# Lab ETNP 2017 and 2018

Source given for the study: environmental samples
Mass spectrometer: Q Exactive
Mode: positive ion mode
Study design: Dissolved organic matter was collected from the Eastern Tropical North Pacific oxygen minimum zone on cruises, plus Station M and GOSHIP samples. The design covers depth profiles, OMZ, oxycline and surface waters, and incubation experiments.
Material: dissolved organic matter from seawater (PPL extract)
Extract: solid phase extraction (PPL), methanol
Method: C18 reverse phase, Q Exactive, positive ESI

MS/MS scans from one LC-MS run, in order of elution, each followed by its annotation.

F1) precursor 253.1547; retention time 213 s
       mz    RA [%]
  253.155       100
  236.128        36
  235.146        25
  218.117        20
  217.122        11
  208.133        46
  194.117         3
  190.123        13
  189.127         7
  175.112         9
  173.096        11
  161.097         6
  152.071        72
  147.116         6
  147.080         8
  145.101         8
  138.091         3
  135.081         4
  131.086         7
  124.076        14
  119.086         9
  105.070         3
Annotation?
Tentative composition C13H21N2O3+. Estimated probability 0.88.
Annotated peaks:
253.155: C13H21N2O3+ precursor
236.128: C13H18NO3+
218.117: C13H16NO2+
208.133: C12H18NO2+
194.117: C11H16NO2+
190.123: C12H16NO+
175.112: C12H15O+
173.096: C12H13O+
161.097: C11H13O+
152.071: C8H10NO2+
147.116: C11H15+
147.080: C10H11O+
145.101: C11H13+
138.091: C8H12NO+
135.081: C9H11O+
131.086: C10H11+
124.076: C7H10NO+
119.086: C9H11+
105.070: C8H9+

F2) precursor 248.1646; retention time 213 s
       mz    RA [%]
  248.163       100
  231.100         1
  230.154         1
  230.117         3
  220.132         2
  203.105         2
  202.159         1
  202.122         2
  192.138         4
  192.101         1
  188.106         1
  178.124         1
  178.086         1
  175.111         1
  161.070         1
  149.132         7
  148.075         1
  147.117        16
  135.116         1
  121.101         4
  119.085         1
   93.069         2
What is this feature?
Composition C15H22NO2+; not identified further. Estimated probability 0.99.
Annotated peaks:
248.163: C15H22NO2+ precursor
230.154: C15H20NO+
202.122: C13H16NO+
192.138: C12H18NO+
192.101: C11H14NO2+
188.106: C12H14NO+
175.111: C12H15O+
149.132: C11H17+
148.075: C9H10NO+
147.117: C11H15+
135.116: C10H15+
121.101: C9H13+
93.069: C7H9+

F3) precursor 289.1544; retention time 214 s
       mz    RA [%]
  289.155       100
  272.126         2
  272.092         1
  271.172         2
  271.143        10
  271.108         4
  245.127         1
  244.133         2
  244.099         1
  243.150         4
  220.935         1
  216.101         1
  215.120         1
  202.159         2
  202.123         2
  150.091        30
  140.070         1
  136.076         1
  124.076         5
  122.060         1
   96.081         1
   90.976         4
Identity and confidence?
Composition C16H21N2O3+; not identified further. Estimated probability 1.00.
Annotated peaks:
289.155: C16H21N2O3+ precursor
245.127: C14H17N2O2+
244.133: C15H18NO2+
202.159: C14H20N+
202.123: C13H16NO+
150.091: C9H12NO+
140.070: C7H10NO2+
124.076: C7H10NO+
96.081: C6H10N+

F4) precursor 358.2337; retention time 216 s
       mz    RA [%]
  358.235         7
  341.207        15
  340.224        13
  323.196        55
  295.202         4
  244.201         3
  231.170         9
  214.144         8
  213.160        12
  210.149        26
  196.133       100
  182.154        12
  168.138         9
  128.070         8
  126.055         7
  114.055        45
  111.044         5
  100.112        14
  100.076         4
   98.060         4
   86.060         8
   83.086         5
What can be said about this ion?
Likely formula C17H31N3O5 ([M+H]+, ion C17H32N3O5+). Estimated probability 0.95.
Annotated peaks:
358.235: C17H32N3O5+ precursor
341.207: C17H29N2O5+
340.224: C17H30N3O4+
323.196: C17H27N2O4+
295.202: C16H27N2O3+
231.170: C11H23N2O3+
214.144: C11H20NO3+
213.160: C11H21N2O2+
210.149: C12H20NO2+
196.133: C11H18NO2+
182.154: C11H20NO+
168.138: C10H18NO+
128.070: C6H10NO2+
126.055: C6H8NO2+
114.055: C5H8NO2+
111.044: C6H7O2+
100.112: C6H14N+
98.060: C5H8NO+
86.060: C4H8NO+
83.086: C6H11+

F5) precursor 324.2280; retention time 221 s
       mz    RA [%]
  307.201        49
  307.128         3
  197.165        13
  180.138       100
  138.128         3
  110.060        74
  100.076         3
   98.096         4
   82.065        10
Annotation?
Composition C17H30N3O3+; not identified further. Estimated probability 0.97.
Annotated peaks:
307.201: C17H27N2O3+
197.165: C11H21N2O+
180.138: C11H18NO+
110.060: C6H8NO+
82.065: C5H8N+

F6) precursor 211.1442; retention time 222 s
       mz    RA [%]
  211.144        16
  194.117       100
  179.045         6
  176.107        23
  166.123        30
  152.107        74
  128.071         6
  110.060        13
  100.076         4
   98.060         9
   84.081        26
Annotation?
Composition C11H19N2O2+; not identified further. Estimated probability 1.00.
Annotated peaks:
211.144: C11H19N2O2+ precursor
194.117: C11H16NO2+
176.107: C11H14NO+
166.123: C10H16NO+
152.107: C9H14NO+
128.071: C6H10NO2+
110.060: C6H8NO+
98.060: C5H8NO+
84.081: C5H10N+

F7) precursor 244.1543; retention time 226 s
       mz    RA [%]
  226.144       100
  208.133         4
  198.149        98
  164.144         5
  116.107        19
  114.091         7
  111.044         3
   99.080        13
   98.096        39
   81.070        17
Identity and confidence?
Composition C12H22NO4+; not identified further. Estimated probability 1.00.
Annotated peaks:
226.144: C12H20NO3+
208.133: C12H18NO2+
198.149: C11H20NO2+
164.144: C11H18N+
116.107: C6H14NO+
114.091: C6H12NO+
99.080: C6H11O+
98.096: C6H12N+
81.070: C6H9+

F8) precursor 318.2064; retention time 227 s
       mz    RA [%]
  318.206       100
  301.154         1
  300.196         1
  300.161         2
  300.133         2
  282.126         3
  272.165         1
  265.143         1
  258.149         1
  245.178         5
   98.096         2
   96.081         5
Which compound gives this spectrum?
Composition C19H28NO3+; not identified further. Estimated probability 0.92.
Annotated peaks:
318.206: C19H28NO3+ precursor
300.196: C19H26NO2+
272.165: C17H22NO2+
258.149: C16H20NO2+
245.178: C16H23NO+•
98.096: C6H12N+
96.081: C6H10N+

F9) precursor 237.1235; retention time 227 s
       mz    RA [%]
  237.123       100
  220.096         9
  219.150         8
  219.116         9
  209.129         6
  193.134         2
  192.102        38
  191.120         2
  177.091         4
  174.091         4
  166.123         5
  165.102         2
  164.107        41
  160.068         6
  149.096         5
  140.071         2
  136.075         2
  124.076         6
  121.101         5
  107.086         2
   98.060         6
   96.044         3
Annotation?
Composition C12H17N2O3+; not identified further. Estimated probability 1.00.
Annotated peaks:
237.123: C12H17N2O3+ precursor
220.096: C12H14NO3+
209.129: C11H17N2O2+
193.134: C11H17N2O+
192.102: C11H14NO2+
177.091: C11H13O2+
174.091: C11H12NO+
166.123: C10H16NO+
165.102: C9H13N2O+
164.107: C10H14NO+
149.096: C10H13O+
140.071: C7H10NO2+
136.075: C8H10NO+
124.076: C7H10NO+
121.101: C9H13+
107.086: C8H11+
98.060: C5H8NO+
96.044: C5H6NO+

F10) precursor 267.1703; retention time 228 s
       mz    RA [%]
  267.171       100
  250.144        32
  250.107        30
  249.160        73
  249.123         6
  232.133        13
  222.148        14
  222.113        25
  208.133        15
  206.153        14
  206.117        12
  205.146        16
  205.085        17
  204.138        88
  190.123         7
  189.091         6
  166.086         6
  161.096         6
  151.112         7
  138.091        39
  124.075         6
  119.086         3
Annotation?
Composition C14H23N2O3+; not identified further. Estimated probability 1.00.
Annotated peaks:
267.171: C14H23N2O3+ precursor
250.144: C14H20NO3+
249.160: C14H21N2O2+
232.133: C14H18NO2+
222.113: C12H16NO3+
208.133: C12H18NO2+
206.153: C13H20NO+
206.117: C12H16NO2+
205.146: C13H19NO+•
204.138: C13H18NO+
190.123: C12H16NO+
189.091: C12H13O2+
166.086: C9H12NO2+
161.096: C11H13O+
151.112: C10H15O+
138.091: C8H12NO+
124.075: C7H10NO+

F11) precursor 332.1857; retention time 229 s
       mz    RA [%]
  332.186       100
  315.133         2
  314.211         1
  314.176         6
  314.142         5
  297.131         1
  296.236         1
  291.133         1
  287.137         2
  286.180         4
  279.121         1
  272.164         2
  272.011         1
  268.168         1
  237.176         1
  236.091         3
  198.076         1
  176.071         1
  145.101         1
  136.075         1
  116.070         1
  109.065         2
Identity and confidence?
Composition C19H26NO4+; not identified further. Estimated probability 0.98.
Annotated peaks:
332.186: C19H26NO4+ precursor
314.176: C19H24NO3+
286.180: C18H24NO2+
272.164: C17H22NO2+
236.091: C12H14NO4+
198.076: C9H12NO4+
176.071: C10H10NO2+
145.101: C11H13+
136.075: C8H10NO+
116.070: C5H10NO2+
109.065: C7H9O+

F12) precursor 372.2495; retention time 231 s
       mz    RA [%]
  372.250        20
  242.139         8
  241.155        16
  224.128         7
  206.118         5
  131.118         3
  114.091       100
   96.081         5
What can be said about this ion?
Likely formula C18H33N3O5 ([M+H]+, ion C18H34N3O5+). Estimated probability 0.95.
Annotated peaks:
372.250: C18H34N3O5+ precursor
242.139: C12H20NO4+
241.155: C12H21N2O3+
224.128: C12H18NO3+
114.091: C6H12NO+
96.081: C6H10N+
